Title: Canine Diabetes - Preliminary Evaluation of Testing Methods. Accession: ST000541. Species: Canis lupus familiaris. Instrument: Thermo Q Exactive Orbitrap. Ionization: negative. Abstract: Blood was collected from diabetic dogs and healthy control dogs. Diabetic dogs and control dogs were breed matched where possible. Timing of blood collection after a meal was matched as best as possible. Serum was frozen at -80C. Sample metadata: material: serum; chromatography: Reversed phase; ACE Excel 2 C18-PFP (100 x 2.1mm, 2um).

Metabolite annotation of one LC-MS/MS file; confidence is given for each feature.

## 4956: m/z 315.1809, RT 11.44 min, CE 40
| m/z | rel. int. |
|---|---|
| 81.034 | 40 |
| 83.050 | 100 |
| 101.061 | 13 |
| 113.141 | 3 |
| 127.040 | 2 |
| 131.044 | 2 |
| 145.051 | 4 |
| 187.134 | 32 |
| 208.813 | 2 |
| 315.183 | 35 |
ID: Ion C16H27O6-, likely [M-H]- of C16H28O6; structure open. Class: Fatty Acyls.
Candidates for C16H28O6 [M-H]-, with the chance of each: O=C(O)CCCCCCCCCOC(=O)CCCCC(=O)O (in silico): 0.16 | not listed: 0.84
Annotated peaks: 81.034 C5H5O- | 83.050 C5H7O- | 101.061 C5H9O2- | 187.134 C10H19O3- | 315.183 precursor

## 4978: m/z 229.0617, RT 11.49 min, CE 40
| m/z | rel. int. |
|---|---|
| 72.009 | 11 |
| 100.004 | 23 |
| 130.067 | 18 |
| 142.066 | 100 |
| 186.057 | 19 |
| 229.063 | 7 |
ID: The ion is C12H9N2O3-.
Annotated peaks: 72.009 C2H2NO2- | 100.004 C3H2NO3- | 130.067 C9H8N- (loss of C3HNO3) | 142.066 C10H8N- (loss of C2HNO3) | 186.057 C11H8NO2- (loss of HNCO) | 229.063 precursor

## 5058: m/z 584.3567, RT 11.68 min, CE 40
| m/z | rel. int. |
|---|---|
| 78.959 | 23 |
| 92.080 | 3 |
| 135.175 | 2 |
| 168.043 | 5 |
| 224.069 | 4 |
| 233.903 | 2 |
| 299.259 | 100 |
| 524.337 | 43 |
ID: The ion is C27H55NO10P-.
Annotated peaks: 78.959 O3P- | 168.043 C4H11NO4P- | 224.069 C7H15NO5P- | 299.259 C18H35O3- | 524.337 C25H51NO8P- (loss of C2H4O2)

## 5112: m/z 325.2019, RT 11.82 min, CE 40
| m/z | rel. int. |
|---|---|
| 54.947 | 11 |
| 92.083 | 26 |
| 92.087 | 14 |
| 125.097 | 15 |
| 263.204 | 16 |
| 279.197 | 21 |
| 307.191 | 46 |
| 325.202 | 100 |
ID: The ion is C18H29O5-.
Annotated peaks: 125.097 C8H13O- | 279.197 C17H27O3- (loss of CH2O2) | 307.191 C18H27O4- (loss of H2O) | 325.202 precursor

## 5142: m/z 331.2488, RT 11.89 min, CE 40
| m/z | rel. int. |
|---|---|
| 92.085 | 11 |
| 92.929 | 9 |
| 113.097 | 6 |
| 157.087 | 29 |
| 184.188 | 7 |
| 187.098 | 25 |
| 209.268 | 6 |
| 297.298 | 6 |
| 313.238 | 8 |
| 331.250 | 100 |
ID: Ion C18H35O5-, likely [M-H]- of C18H36O5; structure open. Class: Fatty Acyls.
Annotated peaks: 113.097 C7H13O- | 157.087 C8H13O3- | 187.098 C9H15O4- | 313.238 C18H33O4- (loss of H2O) | 331.250 precursor

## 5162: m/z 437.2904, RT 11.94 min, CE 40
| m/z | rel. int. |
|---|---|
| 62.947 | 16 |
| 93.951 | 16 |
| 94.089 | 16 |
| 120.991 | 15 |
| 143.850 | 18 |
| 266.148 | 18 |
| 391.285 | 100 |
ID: The ion is C25H41O6-.
Annotated peaks: 391.285 C24H39O4- (loss of CH2O2)

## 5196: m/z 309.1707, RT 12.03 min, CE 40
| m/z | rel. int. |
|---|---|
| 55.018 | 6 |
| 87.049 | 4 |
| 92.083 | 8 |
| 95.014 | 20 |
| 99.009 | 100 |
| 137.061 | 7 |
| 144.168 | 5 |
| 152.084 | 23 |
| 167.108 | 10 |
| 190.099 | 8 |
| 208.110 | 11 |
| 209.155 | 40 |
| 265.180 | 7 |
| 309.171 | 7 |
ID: The ion is C17H25O5-.
Annotated peaks: 55.018 C3H3O- | 95.014 C5H3O2- | 99.009 C4H3O3- | 137.061 C8H9O2- | 152.084 C9H12O2-• | 167.108 C10H15O2- | 208.110 C12H16O3-• | 209.155 C13H21O2- | 309.171 precursor

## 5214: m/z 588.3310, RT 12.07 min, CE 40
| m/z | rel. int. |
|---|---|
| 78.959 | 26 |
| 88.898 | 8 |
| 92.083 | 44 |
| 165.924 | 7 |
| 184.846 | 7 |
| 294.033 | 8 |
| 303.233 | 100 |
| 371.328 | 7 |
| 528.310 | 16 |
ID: LPC 20:4, C28H50NO7P, [M+HCOO]-; lysophosphatidylcholine by its class-specific fragments. Double-bond position and branching are not determined.
Annotated peaks: 78.959 O3P- | 303.233 C20H31O2- | 528.310 C27H47NO7P- (loss of C2H4O2)

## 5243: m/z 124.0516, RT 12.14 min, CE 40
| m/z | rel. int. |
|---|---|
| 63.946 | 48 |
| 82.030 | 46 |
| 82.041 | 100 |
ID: Ion C5H6N3O-, likely [M-H]- of C5H7N3O; structure open.
Annotated peaks: 82.030 C4H4NO- (loss of CH2N2) | 82.041 C3H4N3- (loss of C2H2O)

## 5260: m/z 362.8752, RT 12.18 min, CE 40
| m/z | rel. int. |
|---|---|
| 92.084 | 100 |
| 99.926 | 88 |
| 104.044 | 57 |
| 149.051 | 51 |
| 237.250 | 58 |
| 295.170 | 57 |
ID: Unknown.

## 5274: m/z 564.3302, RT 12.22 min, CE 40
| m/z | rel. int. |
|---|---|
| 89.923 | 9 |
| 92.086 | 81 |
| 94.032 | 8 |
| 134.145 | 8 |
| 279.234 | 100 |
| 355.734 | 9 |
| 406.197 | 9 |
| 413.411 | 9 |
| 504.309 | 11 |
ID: Level 3: LPC 18:2 | C26H50NO7P | [M+HCOO]-.
Annotated peaks: 279.234 C18H31O2- | 504.309 C25H47NO7P- (loss of C2H4O2)

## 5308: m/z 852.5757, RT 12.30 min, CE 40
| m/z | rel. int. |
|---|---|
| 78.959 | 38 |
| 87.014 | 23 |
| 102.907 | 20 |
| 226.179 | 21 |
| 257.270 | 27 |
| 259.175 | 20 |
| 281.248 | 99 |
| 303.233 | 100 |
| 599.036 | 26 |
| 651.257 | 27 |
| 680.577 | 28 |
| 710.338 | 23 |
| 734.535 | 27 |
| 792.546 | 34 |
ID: [M+HCOO]- of PC 38:5, C46H82NO8P.
Annotated peaks: 78.959 O3P- | 281.248 C18H33O2- | 303.233 C20H31O2- | 680.577 C41H79NO4P- | 734.535 C39H77NO9P-
